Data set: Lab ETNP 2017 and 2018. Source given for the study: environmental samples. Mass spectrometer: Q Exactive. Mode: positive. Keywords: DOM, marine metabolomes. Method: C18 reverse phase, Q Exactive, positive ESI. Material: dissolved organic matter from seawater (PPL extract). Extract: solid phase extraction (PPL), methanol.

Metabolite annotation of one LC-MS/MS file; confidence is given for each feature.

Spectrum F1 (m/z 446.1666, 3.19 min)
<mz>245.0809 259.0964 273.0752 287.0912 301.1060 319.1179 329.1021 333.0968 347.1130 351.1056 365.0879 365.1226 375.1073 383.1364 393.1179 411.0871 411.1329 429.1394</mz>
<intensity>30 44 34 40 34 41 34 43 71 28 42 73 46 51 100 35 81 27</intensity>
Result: C19H28NO11+; most likely C19H24O11 as [M+NH4]+. No structure assigned.
Peak assignments: 245.0809 C14H13O4+ | 287.0912 C16H15O5+ | 301.1060 C17H17O5+ | 319.1179 C17H19O6+ | 329.1021 C18H17O6+ | 333.0968 C17H17O7+ | 347.1130 C18H19O7+ | 365.0879 C17H17O9+ | 365.1226 C18H21O8+ | 375.1073 C19H19O8+ | 393.1179 C19H21O9+ | 429.1394 C19H25O11+

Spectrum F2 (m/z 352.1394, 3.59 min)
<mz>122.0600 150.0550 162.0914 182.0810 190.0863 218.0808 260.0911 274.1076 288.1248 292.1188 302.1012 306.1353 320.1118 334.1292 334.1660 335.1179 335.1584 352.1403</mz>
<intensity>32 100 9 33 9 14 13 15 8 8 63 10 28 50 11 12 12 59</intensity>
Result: Composition C17H22NO7+; not identified further.
Peak assignments: 122.0600 C7H8NO+ | 150.0550 C8H8NO2+ | 162.0914 C10H12NO+ | 182.0810 C9H12NO3+ | 190.0863 C11H12NO2+ | 218.0808 C12H12NO3+ | 260.0911 C14H14NO4+ | 274.1076 C15H16NO4+ | 292.1188 C15H18NO5+ | 302.1012 C16H16NO5+ | 320.1118 C16H18NO6+ | 334.1292 C17H20NO6+ | 352.1403 precursor

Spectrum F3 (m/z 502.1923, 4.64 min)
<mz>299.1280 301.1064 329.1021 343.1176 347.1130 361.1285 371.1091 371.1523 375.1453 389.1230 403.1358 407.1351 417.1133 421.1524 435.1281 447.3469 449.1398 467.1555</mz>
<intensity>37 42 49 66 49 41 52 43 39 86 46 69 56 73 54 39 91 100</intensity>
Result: C22H32NO12+; most likely C22H28O12 as [M+NH4]+. No structure assigned.
Possible structures for C22H28O12 [M+NH4]+ (probability): COC(=O)C12OCC34C(CC(C(C)=O)C(C)(CC(=O)O)C3C(O)C1O)OC(=O)C(OC(C)=O)C24, p=24% | something else, p=76%
Peak assignments: 343.1176 C19H19O6+ | 361.1285 C19H21O7+ | 375.1453 C20H23O7+ | 389.1230 C20H21O8+ | 407.1351 C20H23O9+ | 435.1281 C21H23O10+ | 467.1555 C22H27O11+

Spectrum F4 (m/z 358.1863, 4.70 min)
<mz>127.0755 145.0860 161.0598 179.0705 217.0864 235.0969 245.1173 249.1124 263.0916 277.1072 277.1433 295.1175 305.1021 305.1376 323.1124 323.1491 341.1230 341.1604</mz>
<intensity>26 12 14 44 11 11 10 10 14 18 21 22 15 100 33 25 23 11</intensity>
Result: C17H28NO7+; most likely C17H24O7 as [M+NH4]+. No structure assigned.
Peak assignments: 127.0755 C7H11O2+ | 145.0860 C7H13O3+ | 161.0598 C10H9O2+ | 179.0705 C10H11O3+ | 245.1173 C15H17O3+ | 249.1124 C14H17O4+ | 263.0916 C14H15O5+ | 277.1072 C15H17O5+ | 277.1433 C16H21O4+ | 295.1175 C15H19O6+ | 305.1376 C17H21O5+ | 323.1491 C17H23O6+ | 341.1604 C17H25O7+

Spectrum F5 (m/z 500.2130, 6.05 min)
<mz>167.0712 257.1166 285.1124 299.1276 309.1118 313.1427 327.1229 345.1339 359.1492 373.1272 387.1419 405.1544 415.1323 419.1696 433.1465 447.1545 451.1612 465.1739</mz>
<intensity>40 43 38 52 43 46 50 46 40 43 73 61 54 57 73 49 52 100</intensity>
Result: C23H34NO11+; most likely C23H30O11 as [M+NH4]+. No structure assigned.
Peak assignments: 167.0712 C9H11O3+ | 257.1166 C16H17O3+ | 359.1492 C20H23O6+ | 373.1272 C20H21O7+ | 405.1544 C21H25O8+ | 419.1696 C22H27O8+ | 451.1612 C22H27O10+ | 465.1739 C23H29O10+

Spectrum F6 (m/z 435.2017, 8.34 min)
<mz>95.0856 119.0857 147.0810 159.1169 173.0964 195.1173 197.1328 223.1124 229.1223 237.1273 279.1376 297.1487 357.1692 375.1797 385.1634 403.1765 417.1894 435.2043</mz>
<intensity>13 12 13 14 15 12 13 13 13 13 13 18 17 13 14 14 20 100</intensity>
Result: Not annotated.

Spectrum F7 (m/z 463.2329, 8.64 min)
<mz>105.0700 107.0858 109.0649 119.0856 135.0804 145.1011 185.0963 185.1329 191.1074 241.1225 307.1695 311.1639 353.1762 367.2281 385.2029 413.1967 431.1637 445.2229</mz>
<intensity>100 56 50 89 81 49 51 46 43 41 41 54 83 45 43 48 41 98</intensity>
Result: Composition C25H35O8+; not identified further.
Peak assignments: 105.0700 C8H9+ | 107.0858 C8H11+ | 109.0649 C7H9O+ | 119.0856 C9H11+ | 135.0804 C9H11O+ | 145.1011 C11H13+ | 185.0963 C13H13O+ | 185.1329 C14H17+ | 191.1074 C12H15O2+ | 241.1225 C16H17O2+ | 311.1639 C20H23O3+ | 353.1762 C22H25O4+ | 367.2281 C24H31O3+ | 413.1967 C24H29O6+ | 445.2229 C25H33O7+

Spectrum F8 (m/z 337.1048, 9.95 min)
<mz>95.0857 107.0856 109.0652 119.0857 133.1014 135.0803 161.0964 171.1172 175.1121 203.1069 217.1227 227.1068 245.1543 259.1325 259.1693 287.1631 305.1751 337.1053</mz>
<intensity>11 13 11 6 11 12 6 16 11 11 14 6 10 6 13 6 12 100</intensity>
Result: Composition C18H18NaO5+; not identified further. Another ion of the same compound would help confirm this.
Peak assignments: 95.0857 C7H11+ | 107.0856 C8H11+ | 109.0652 C7H9O+ | 119.0857 C9H11+ | 133.1014 C10H13+ | 135.0803 C9H11O+ | 161.0964 C11H13O+ | 171.1172 C13H15+ | 175.1121 C12H15O+ | 203.1069 C13H15O2+ | 217.1227 C14H17O2+ | 227.1068 C15H15O2+ | 337.1053 precursor
